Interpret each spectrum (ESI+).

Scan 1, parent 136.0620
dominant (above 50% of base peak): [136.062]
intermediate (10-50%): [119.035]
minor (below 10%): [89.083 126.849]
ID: The ion is C5H6N5+. (p = 0.99). Retention 9.9 min.
Fragment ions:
  119.035 C5H3N4+ (loss of NH3)
  136.062 C5H6N5+ (precursor)

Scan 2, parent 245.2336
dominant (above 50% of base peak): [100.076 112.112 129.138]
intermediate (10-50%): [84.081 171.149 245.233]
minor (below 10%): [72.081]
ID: Putatively N1-acetylspermine (C12H28N4O, [M+H]+): CC(=O)NCCCNCCCCNCCCN Stereochemistry is not determined. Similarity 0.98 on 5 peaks. Retention 10.0 min.
Fragment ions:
  84.081 C5H10N+
  100.076 C5H10NO+ (*CCCNC(C)=O)
  112.112 C7H14N+
  129.138 C7H17N2+ (*CCCCNCCCN)
  171.149 C9H19N2O+ (*CCCCNCCCNC(C)=O)
  245.233 C12H29N4O+ (precursor)

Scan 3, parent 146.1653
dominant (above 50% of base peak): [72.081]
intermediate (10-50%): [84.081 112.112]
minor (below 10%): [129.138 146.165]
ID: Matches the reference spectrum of spermidine. Formula C7H19N3, ion [M+H]+, structure NCCCCNCCCN. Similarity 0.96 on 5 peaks. Retention 10.0 min.
Fragment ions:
  72.081 C4H10N+ (*CCCCN)
  129.138 C7H17N2+ (loss of NH3)
  146.165 C7H20N3+ (precursor)

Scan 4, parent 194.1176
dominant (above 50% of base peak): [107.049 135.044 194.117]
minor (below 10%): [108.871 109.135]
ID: The ion is C11H16NO2+. (p = 0.99). Retention 10.0 min.
Fragment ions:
  107.049 C7H7O+ (loss of C4H9NO)
  135.044 C8H7O2+ (loss of C3H9N)
  194.117 C11H16NO2+ (precursor)

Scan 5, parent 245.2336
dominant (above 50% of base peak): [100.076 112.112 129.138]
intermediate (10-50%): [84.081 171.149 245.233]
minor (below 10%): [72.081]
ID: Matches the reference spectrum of N1-acetylspermine. Formula C12H28N4O, ion [M+H]+, structure CC(=O)NCCCNCCCCNCCCN. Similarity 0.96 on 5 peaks. Retention 10.0 min.
Fragment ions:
  84.081 C5H10N+
  100.076 C5H10NO+ (*CCCNC(C)=O)
  112.112 C7H14N+
  129.138 C7H17N2+ (*CCCCNCCCN)
  171.149 C9H19N2O+ (*CCCCNCCCNC(C)=O)
  245.233 C12H29N4O+ (precursor)

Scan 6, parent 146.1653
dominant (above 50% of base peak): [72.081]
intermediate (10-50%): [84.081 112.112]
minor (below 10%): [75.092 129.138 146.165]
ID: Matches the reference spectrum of spermidine. Formula C7H19N3, ion [M+H]+, structure NCCCCNCCCN. Stereochemistry is not determined. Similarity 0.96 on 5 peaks. Retention 10.1 min.
Fragment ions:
  72.081 C4H10N+ (*CCCCN)
  75.092 C3H11N2+ (loss of C4H9N)
  129.138 C7H17N2+ (loss of NH3)
  146.165 C7H20N3+ (precursor)

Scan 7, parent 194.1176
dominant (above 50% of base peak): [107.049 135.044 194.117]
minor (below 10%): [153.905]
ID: The ion is C11H16NO2+. (p = 0.99). Retention 10.1 min.
Fragment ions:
  107.049 C7H7O+ (loss of C4H9NO)
  135.044 C8H7O2+ (loss of C3H9N)
  194.117 C11H16NO2+ (precursor)

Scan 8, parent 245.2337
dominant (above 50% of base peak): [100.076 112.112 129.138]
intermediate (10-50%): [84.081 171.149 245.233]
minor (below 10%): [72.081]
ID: N1-acetylspermine, C12H28N4O, [M+H]+, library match (level 2). SMILES CC(=O)NCCCNCCCCNCCCN. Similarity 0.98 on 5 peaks. Retention 10.1 min.
Fragment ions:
  84.081 C5H10N+
  100.076 C5H10NO+ (*CCCNC(C)=O)
  112.112 C7H14N+
  129.138 C7H17N2+ (*CCCCNCCCN)
  171.149 C9H19N2O+ (*CCCCNCCCNC(C)=O)
  245.233 C12H29N4O+ (precursor)

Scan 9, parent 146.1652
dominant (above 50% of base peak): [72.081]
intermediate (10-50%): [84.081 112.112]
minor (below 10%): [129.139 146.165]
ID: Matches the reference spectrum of spermidine. Formula C7H19N3, ion [M+H]+, structure NCCCCNCCCN. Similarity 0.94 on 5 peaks. Retention 10.2 min.
Fragment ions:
  72.081 C4H10N+ (*CCCCN)
  129.139 C7H17N2+ (loss of NH3)
  146.165 C7H20N3+ (precursor)

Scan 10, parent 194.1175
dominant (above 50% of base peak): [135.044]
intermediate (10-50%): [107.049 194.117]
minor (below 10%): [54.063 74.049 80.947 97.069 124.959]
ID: The ion is C11H16NO2+. (p = 0.99). Retention 10.2 min.
Fragment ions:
  107.049 C7H7O+ (loss of C4H9NO)
  135.044 C8H7O2+ (loss of C3H9N)
  194.117 C11H16NO2+ (precursor)

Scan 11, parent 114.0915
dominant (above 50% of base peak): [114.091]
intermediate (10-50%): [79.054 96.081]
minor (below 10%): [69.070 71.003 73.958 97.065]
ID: The ion is C6H12NO+. (p = 1.00). Retention 10.2 min.
Fragment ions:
  69.070 C5H9+ (loss of CH3NO)
  79.054 C6H7+ (loss of H2O + NH3)
  96.081 C6H10N+ (loss of H2O)
  97.065 C6H9O+ (loss of NH3)
  114.091 C6H12NO+ (precursor)

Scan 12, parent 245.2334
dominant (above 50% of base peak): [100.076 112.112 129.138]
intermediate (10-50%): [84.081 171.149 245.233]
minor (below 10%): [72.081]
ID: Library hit: N1-acetylspermine; C12H28N4O; [M+H]+; CC(=O)NCCCNCCCCNCCCN. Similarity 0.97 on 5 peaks. Retention 10.2 min.
Fragment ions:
  84.081 C5H10N+
  100.076 C5H10NO+ (*CCCNC(C)=O)
  112.112 C7H14N+
  129.138 C7H17N2+ (*CCCCNCCCN)
  171.149 C9H19N2O+ (*CCCCNCCCNC(C)=O)
  245.233 C12H29N4O+ (precursor)

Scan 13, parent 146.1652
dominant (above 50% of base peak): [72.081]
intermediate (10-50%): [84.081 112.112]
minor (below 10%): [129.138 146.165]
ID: [M+H]+, C7H19N3, NCCCCNCCCN, spermidine [level 2]. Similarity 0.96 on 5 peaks. Retention 10.2 min.
Fragment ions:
  72.081 C4H10N+ (*CCCCN)
  129.138 C7H17N2+ (loss of NH3)
  146.165 C7H20N3+ (precursor)

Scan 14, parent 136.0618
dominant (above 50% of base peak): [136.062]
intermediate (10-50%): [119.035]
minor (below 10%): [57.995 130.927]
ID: The ion is C5H6N5+. (p = 1.00). Retention 10.3 min.
Fragment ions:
  119.035 C5H3N4+ (loss of NH3)
  136.062 C5H6N5+ (precursor)

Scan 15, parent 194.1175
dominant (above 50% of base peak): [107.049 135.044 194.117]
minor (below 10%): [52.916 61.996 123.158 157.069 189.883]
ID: The ion is C11H16NO2+. (p = 0.99). Retention 10.3 min.
Fragment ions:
  107.049 C7H7O+ (loss of C4H9NO)
  135.044 C8H7O2+ (loss of C3H9N)
  194.117 C11H16NO2+ (precursor)

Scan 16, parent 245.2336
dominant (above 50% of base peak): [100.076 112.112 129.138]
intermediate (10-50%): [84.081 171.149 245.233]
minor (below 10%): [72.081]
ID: [M+H]+ of N1-acetylspermine (C12H28N4O); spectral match. C(N)CCNCCCCNCCCNC(C)=O A positional isomer or stereoisomer could give the same spectrum. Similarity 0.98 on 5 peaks. Retention 10.3 min.
Fragment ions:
  84.081 C5H10N+
  100.076 C5H10NO+ (*CCCNC(C)=O)
  112.112 C7H14N+
  129.138 C7H17N2+ (*CCCCNCCCN)
  171.149 C9H19N2O+ (*CCCCNCCCNC(C)=O)
  245.233 C12H29N4O+ (precursor)

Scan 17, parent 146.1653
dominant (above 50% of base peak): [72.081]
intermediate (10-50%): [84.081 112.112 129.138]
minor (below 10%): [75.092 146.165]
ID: spermidine, C7H19N3, [M+H]+, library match (level 2). SMILES NCCCCNCCCN. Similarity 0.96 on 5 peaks. Retention 10.3 min.
Fragment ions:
  72.081 C4H10N+ (*CCCCN)
  75.092 C3H11N2+ (loss of C4H9N)
  129.138 C7H17N2+ (loss of NH3)
  146.165 C7H20N3+ (precursor)

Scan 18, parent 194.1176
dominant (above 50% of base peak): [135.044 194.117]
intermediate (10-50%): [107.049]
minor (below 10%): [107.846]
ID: The ion is C11H16NO2+. (p = 0.99). Retention 10.3 min.
Fragment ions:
  107.049 C7H7O+ (loss of C4H9NO)
  135.044 C8H7O2+ (loss of C3H9N)
  194.117 C11H16NO2+ (precursor)

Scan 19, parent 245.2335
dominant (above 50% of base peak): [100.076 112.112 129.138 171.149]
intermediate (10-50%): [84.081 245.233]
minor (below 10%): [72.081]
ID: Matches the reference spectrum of N1-acetylspermine. Formula C12H28N4O, ion [M+H]+, structure CC(=O)NCCCNCCCCNCCCN. Stereochemistry is not determined. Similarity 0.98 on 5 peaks. Retention 10.4 min.
Fragment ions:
  84.081 C5H10N+
  100.076 C5H10NO+ (*CCCNC(C)=O)
  112.112 C7H14N+
  129.138 C7H17N2+ (*CCCCNCCCN)
  171.149 C9H19N2O+ (*CCCCNCCCNC(C)=O)
  245.233 C12H29N4O+ (precursor)

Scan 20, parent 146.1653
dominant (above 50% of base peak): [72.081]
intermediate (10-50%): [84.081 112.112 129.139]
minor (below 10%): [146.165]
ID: C7H19N3, seen as [M+H]+. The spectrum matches spermidine, NCCCCNCCCN (MSI level 2). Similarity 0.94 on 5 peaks. Retention 10.4 min.
Fragment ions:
  72.081 C4H10N+ (*CCCCN)
  129.139 C7H17N2+ (loss of NH3)
  146.165 C7H20N3+ (precursor)

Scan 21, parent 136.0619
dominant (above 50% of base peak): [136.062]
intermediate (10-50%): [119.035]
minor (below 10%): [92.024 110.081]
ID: The ion is C5H6N5+. (p = 1.00). Retention 10.4 min.
Fragment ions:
  92.024 C4H2N3+ (loss of CH4N2)
  119.035 C5H3N4+ (loss of NH3)
  136.062 C5H6N5+ (precursor)

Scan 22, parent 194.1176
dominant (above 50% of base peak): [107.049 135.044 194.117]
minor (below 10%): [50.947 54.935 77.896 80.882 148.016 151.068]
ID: The ion is C11H16NO2+. (p = 0.99). Retention 10.4 min.
Fragment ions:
  107.049 C7H7O+ (loss of C4H9NO)
  135.044 C8H7O2+ (loss of C3H9N)
  194.117 C11H16NO2+ (precursor)

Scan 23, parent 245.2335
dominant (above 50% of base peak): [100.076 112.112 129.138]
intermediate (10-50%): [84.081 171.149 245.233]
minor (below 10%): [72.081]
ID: Level 2: N1-acetylspermine | C12H28N4O | [M+H]+ | CC(=O)NCCCNCCCCNCCCN. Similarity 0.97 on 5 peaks. Retention 10.5 min.
Fragment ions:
  84.081 C5H10N+
  100.076 C5H10NO+ (*CCCNC(C)=O)
  112.112 C7H14N+
  129.138 C7H17N2+ (*CCCCNCCCN)
  171.149 C9H19N2O+ (*CCCCNCCCNC(C)=O)
  245.233 C12H29N4O+ (precursor)

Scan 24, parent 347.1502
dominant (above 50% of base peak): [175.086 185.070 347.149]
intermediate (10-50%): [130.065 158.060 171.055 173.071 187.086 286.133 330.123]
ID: The ion is C20H19N4O2+. (p = 0.95). Retention 10.5 min.
Fragment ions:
  130.065 C9H8N+
  158.060 C10H8NO+
  171.055 C10H7N2O+
  173.071 C10H9N2O+
  175.086 C10H11N2O+
  185.070 C11H9N2O+
  187.086 C11H11N2O+
  286.133 C19H16N3+ (loss of CH3NO2)
  330.123 C20H16N3O2+ (loss of NH3)
  347.149 C20H19N4O2+ (precursor)

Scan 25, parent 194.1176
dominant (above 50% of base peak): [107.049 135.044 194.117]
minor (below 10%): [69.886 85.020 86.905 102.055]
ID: The ion is C11H16NO2+. (p = 0.99). Retention 10.5 min.
Fragment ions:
  102.055 C4H8NO2+ (loss of C7H8)
  107.049 C7H7O+ (loss of C4H9NO)
  135.044 C8H7O2+ (loss of C3H9N)
  194.117 C11H16NO2+ (precursor)

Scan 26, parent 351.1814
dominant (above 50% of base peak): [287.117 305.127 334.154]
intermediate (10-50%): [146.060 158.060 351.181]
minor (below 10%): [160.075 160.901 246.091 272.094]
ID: Ion C20H23N4O2+, likely [M+H]+ of C20H22N4O2; structure open. Class: Indoles and derivatives. (p = 0.97). Retention 10.5 min.
Ranked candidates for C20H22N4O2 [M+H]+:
  NCCc1c[nH]c2ccc(O)c(-c3c(O)ccc4[nH]cc(CCN)c34)c12, p=0.18
  NCCc1cn(-c2c(O)ccc3[nH]cc(CCN)c23)c2ccc(O)cc12, p=0.08
  NCCc1c(-c2c(O)ccc3[nH]cc(CCN)c23)[nH]c2ccc(O)cc12, p=0.06
  other, p=0.68
Fragment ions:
  146.060 C9H8NO+
  158.060 C10H8NO+
  160.075 C10H10NO+
  246.091 C17H12NO+
  287.117 C19H15N2O+ (loss of CH8N2O)
  305.127 C19H17N2O2+ (loss of CH6N2)
  334.154 C20H20N3O2+ (loss of NH3)
  351.181 C20H23N4O2+ (precursor)

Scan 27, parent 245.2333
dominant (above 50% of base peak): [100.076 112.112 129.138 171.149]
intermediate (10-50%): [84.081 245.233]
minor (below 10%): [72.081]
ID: N1-acetylspermine, C12H28N4O, [M+H]+, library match (level 2). SMILES C(CNCCCCNCCCN)CNC(C)=O. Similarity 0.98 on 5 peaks. Retention 10.6 min.
Fragment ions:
  84.081 C5H10N+
  100.076 C5H10NO+ (*CCCNC(C)=O)
  112.112 C7H14N+
  129.138 C7H17N2+ (*CCCCNCCCN)
  171.149 C9H19N2O+ (*CCCCNCCCNC(C)=O)
  245.233 C12H29N4O+ (precursor)

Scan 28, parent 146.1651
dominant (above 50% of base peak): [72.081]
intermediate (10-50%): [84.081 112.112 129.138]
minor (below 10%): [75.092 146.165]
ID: Level 2: spermidine | C7H19N3 | [M+H]+ | NCCCCNCCCN. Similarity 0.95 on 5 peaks. Retention 10.6 min.
Fragment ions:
  72.081 C4H10N+ (*CCCCN)
  75.092 C3H11N2+ (loss of C4H9N)
  129.138 C7H17N2+ (loss of NH3)
  146.165 C7H20N3+ (precursor)

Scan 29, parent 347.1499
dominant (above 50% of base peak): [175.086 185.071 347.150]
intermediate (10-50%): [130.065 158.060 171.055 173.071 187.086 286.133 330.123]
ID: The ion is C20H19N4O2+. (p = 0.95). Retention 10.6 min.
Fragment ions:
  130.065 C9H8N+
  158.060 C10H8NO+
  171.055 C10H7N2O+
  173.071 C10H9N2O+
  175.086 C10H11N2O+
  185.071 C11H9N2O+
  187.086 C11H11N2O+
  286.133 C19H16N3+ (loss of CH3NO2)
  330.123 C20H16N3O2+ (loss of NH3)
  347.150 C20H19N4O2+ (precursor)

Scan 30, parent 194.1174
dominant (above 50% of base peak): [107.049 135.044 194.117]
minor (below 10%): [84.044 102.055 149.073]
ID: The ion is C11H16NO2+. (p = 0.99). Retention 10.6 min.
Fragment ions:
  84.044 C4H6NO+
  102.055 C4H8NO2+ (loss of C7H8)
  107.049 C7H7O+ (loss of C4H9NO)
  135.044 C8H7O2+ (loss of C3H9N)
  194.117 C11H16NO2+ (precursor)

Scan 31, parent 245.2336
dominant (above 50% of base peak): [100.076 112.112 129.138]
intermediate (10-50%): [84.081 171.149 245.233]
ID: Level 2: N1-acetylspermine | C12H28N4O | [M+H]+ | CC(=O)NCCCNCCCCNCCCN. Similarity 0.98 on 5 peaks. Retention 10.6 min.
Fragment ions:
  84.081 C5H10N+
  100.076 C5H10NO+ (*CCCNC(C)=O)
  112.112 C7H14N+
  129.138 C7H17N2+ (*CCCCNCCCN)
  171.149 C9H19N2O+ (*CCCCNCCCNC(C)=O)
  245.233 C12H29N4O+ (precursor)

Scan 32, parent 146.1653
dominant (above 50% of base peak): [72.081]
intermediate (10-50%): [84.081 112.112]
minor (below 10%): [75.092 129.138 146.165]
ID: [M+H]+ of spermidine (C7H19N3); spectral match. NCCCCNCCCN Stereochemistry is not determined. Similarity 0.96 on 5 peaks. Retention 10.6 min.
Fragment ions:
  72.081 C4H10N+ (*CCCCN)
  75.092 C3H11N2+ (loss of C4H9N)
  129.138 C7H17N2+ (loss of NH3)
  146.165 C7H20N3+ (precursor)

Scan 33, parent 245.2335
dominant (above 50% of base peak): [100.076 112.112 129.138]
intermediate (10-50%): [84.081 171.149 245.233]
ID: Putatively N1-acetylspermine (C12H28N4O, [M+H]+): CC(=O)NCCCNCCCCNCCCN Stereochemistry is not determined. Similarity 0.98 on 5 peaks. Retention 10.7 min.
Fragment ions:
  84.081 C5H10N+
  100.076 C5H10NO+ (*CCCNC(C)=O)
  112.112 C7H14N+
  129.138 C7H17N2+ (*CCCCNCCCN)
  171.149 C9H19N2O+ (*CCCCNCCCNC(C)=O)
  245.233 C12H29N4O+ (precursor)

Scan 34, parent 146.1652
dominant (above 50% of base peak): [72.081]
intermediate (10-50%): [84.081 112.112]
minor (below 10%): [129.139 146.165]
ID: [M+H]+, C7H19N3, NCCCCNCCCN, spermidine [level 2]. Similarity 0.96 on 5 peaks. Retention 10.7 min.
Fragment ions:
  72.081 C4H10N+ (*CCCCN)
  129.139 C7H17N2+ (loss of NH3)
  146.165 C7H20N3+ (precursor)

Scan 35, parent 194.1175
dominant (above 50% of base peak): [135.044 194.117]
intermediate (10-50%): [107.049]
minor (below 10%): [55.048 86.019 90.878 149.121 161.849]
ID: The ion is C11H16NO2+. (p = 0.99). Retention 10.8 min.
Fragment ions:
  107.049 C7H7O+ (loss of C4H9NO)
  135.044 C8H7O2+ (loss of C3H9N)
  194.117 C11H16NO2+ (precursor)

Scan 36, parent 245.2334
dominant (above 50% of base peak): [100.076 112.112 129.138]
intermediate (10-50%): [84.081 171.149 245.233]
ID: Putatively N1-acetylspermine (C12H28N4O, [M+H]+): CC(=O)NCCCNCCCCNCCCN Stereochemistry is not determined. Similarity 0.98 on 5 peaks. Retention 10.8 min.
Fragment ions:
  84.081 C5H10N+
  100.076 C5H10NO+ (*CCCNC(C)=O)
  112.112 C7H14N+
  129.138 C7H17N2+ (*CCCCNCCCN)
  171.149 C9H19N2O+ (*CCCCNCCCNC(C)=O)
  245.233 C12H29N4O+ (precursor)

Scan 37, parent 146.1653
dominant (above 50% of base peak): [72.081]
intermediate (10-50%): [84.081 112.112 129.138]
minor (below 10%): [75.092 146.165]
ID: spermidine, C7H19N3, [M+H]+, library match (level 2). SMILES NCCCCNCCCN. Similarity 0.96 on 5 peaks. Retention 10.9 min.
Fragment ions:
  72.081 C4H10N+ (*CCCCN)
  75.092 C3H11N2+ (loss of C4H9N)
  129.138 C7H17N2+ (loss of NH3)
  146.165 C7H20N3+ (precursor)

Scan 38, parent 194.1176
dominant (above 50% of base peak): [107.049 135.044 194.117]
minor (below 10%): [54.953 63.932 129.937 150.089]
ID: The ion is C11H16NO2+. (p = 0.99). Retention 10.9 min.
Fragment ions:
  107.049 C7H7O+ (loss of C4H9NO)
  135.044 C8H7O2+ (loss of C3H9N)
  194.117 C11H16NO2+ (precursor)

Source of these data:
Mass spectrometer: Thermo Fusion
Sample: method: positive ion mode; run type: standard; material: metabolite standards
Project: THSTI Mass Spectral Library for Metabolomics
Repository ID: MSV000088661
